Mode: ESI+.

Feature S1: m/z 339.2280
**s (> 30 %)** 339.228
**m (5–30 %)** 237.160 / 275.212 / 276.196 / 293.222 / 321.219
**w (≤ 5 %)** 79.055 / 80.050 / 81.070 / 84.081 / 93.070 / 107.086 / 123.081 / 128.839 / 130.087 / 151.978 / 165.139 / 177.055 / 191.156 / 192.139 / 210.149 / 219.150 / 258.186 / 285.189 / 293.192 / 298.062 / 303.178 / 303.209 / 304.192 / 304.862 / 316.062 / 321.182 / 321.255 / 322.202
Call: Ion formula C18H31N2O4+; adduct and structure open. Eluted at 3.9 min.

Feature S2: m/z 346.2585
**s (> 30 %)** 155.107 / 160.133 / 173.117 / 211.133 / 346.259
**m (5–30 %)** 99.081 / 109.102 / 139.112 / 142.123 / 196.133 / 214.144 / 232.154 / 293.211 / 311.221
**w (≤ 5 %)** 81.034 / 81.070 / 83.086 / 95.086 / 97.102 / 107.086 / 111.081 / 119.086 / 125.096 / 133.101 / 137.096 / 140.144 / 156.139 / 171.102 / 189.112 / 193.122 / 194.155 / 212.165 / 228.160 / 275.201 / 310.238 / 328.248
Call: Likely formula C18H35NO5 ([M+H]+, ion C18H36NO5+). Eluted at 3.9 min.

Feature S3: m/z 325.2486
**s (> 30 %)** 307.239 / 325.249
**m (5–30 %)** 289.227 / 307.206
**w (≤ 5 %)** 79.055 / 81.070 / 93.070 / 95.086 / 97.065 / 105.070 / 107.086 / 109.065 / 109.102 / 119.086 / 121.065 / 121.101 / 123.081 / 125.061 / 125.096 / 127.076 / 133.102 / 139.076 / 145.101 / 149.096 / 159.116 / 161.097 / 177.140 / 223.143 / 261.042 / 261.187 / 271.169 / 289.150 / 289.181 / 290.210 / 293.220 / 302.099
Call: Ion formula C18H33N2O3+; adduct and structure open. Eluted at 3.9 min.

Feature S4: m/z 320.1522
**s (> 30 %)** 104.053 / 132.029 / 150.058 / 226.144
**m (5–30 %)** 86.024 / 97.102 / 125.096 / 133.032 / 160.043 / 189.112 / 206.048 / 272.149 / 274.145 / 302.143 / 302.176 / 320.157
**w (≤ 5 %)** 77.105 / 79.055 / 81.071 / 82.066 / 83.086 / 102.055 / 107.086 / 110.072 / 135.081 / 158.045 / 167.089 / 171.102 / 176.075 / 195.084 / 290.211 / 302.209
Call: Likely formula C14H25NO5S ([M+H]+, ion C14H26NO5S+). Eluted at 3.9 min.
Ranked candidates for C14H25NO5S [M+H]+: CSCCC(NC(=O)CCCCCCCC(=O)O)C(=O)O (in silico), p=22% | not listed, p=78%

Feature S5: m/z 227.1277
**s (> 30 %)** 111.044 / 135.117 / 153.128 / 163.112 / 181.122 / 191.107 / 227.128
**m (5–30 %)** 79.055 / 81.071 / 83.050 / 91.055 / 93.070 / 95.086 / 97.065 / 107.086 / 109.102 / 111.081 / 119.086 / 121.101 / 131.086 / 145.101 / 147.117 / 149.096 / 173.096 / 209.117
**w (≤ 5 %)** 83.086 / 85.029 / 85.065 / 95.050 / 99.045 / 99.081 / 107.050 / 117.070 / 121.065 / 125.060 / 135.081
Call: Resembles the [M+H]+ spectrum of 4-Oxododecanedioic acid (O=C(O)CCCCCCCC(=O)CCC(=O)O, m/z 245.1384); the precursor differs by -H2O. 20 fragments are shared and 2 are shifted. Ion formula C12H19O4+. The scaffold is a hypothesis. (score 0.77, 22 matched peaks). Eluted at 4.0 min.

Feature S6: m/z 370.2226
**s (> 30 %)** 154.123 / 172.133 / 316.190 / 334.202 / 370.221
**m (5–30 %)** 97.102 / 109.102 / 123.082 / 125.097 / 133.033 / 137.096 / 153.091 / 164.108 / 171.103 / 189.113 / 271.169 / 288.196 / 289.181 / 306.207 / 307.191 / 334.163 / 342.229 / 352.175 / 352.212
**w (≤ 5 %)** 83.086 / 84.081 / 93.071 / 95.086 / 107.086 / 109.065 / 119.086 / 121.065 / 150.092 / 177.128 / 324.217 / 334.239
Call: Ion formula C19H32NO6+; adduct and structure open. Eluted at 4.0 min.

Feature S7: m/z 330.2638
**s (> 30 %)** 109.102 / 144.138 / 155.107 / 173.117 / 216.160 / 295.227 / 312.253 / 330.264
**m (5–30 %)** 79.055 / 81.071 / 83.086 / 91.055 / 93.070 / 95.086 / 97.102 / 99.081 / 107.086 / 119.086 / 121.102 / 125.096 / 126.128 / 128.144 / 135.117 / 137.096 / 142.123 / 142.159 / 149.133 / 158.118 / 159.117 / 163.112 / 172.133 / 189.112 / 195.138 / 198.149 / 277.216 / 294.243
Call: Ion formula C18H36NO4+; adduct and structure open. Eluted at 4.1 min.

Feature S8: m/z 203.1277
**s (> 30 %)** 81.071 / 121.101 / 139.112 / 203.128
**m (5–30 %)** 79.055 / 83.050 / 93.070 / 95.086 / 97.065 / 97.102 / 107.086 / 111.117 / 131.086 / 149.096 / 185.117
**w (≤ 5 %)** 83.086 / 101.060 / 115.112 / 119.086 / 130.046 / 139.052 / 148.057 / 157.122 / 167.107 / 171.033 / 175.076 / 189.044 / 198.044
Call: Tentative: Sebacic acid (C10H18O4, [M+H]+), O=C(O)CCCCCCCCC(=O)O, or a close isomer. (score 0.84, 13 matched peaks). Eluted at 4.1 min.

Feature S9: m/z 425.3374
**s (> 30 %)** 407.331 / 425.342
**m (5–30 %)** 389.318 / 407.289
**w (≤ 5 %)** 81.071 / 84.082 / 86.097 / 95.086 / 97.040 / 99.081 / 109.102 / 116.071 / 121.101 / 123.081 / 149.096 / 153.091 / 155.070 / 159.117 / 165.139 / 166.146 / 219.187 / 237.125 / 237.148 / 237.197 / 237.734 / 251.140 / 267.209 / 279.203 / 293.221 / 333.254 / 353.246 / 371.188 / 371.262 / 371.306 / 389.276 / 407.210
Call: No annotation. Eluted at 4.1 min.

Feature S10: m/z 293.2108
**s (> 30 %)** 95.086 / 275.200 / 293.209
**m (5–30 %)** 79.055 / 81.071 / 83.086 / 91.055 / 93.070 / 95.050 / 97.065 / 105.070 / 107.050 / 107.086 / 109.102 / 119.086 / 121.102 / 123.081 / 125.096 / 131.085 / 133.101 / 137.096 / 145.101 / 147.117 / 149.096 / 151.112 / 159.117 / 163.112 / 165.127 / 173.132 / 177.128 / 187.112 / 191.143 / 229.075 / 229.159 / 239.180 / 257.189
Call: No annotation. Eluted at 4.2 min.

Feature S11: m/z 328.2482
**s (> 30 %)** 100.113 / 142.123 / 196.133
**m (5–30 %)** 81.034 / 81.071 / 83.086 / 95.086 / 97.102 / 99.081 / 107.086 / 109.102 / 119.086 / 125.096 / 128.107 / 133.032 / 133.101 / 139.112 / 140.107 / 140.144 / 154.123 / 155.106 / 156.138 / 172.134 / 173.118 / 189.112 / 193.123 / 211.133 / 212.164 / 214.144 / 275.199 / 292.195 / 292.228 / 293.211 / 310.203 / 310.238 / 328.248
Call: Ion formula C18H34NO4+; adduct and structure open. Eluted at 4.2 min.

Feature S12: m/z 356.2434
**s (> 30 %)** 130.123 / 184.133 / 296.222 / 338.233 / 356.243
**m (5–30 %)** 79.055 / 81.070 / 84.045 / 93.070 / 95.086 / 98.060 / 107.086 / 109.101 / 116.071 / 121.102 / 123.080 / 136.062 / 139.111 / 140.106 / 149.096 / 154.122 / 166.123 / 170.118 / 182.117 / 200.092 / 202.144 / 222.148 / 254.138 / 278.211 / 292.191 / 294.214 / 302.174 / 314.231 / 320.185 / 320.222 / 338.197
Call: Ion formula C19H34NO5+; adduct and structure open. Eluted at 4.2 min.

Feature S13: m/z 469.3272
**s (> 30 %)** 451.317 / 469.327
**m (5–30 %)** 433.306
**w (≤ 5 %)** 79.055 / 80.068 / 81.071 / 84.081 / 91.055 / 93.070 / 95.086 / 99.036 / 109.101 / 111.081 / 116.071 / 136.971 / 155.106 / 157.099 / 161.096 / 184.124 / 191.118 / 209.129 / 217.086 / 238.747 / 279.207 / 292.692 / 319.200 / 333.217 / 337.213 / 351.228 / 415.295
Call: Ion formula probably C25H45N2O6+. Eluted at 4.2 min.

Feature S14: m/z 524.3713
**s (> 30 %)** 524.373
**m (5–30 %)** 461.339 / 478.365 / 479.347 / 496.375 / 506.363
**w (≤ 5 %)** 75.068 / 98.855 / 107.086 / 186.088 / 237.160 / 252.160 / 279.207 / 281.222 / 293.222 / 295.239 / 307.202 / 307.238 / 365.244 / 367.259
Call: Not annotated. Eluted at 4.3 min.

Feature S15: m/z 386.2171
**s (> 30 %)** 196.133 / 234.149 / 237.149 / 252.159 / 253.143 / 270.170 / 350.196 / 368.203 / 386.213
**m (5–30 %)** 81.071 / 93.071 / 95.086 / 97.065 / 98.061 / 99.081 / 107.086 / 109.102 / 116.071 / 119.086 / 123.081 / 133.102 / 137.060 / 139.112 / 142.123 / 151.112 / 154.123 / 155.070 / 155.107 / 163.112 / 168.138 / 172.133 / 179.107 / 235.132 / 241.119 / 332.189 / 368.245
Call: Ion formula C19H32NO7+; adduct and structure open. Eluted at 4.3 min.

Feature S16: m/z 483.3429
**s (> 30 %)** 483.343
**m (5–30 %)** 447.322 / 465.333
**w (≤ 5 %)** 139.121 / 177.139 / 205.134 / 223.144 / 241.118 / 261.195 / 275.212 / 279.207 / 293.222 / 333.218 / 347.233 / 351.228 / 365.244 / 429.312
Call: Ion formula probably C26H47N2O6+. Eluted at 4.3 min.

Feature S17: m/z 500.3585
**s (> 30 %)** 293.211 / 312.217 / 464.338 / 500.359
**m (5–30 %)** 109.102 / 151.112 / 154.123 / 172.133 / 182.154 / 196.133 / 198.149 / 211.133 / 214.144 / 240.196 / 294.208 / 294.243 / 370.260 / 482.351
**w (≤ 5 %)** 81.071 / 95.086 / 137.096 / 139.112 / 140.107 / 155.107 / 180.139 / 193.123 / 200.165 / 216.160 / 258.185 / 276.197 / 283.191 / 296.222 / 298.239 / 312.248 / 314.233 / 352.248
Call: Ion formula probably C27H50NO7+. Eluted at 4.3 min.

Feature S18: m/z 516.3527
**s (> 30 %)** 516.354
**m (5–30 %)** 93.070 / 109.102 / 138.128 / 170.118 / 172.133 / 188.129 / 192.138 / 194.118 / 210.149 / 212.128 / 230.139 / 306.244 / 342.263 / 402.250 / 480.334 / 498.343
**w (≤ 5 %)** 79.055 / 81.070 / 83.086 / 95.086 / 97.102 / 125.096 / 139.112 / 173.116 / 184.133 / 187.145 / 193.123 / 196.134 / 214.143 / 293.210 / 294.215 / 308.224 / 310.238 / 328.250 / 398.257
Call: Ion formula probably C27H50NO8+. Eluted at 4.3 min.

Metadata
Species: Mus musculus
Acquired on: Q Exactive
This injection: time: day 75; health: healthy; extract: methanol-water (4:1); method: C18 reverse phase, ESI positive, Q Exactive, microflow; treatment: iron-supplemented diet (0.6% Fe); diet phase: returned to normal diet; material: feces
Dataset: 09182020 Mouse diet study microflow
Accession: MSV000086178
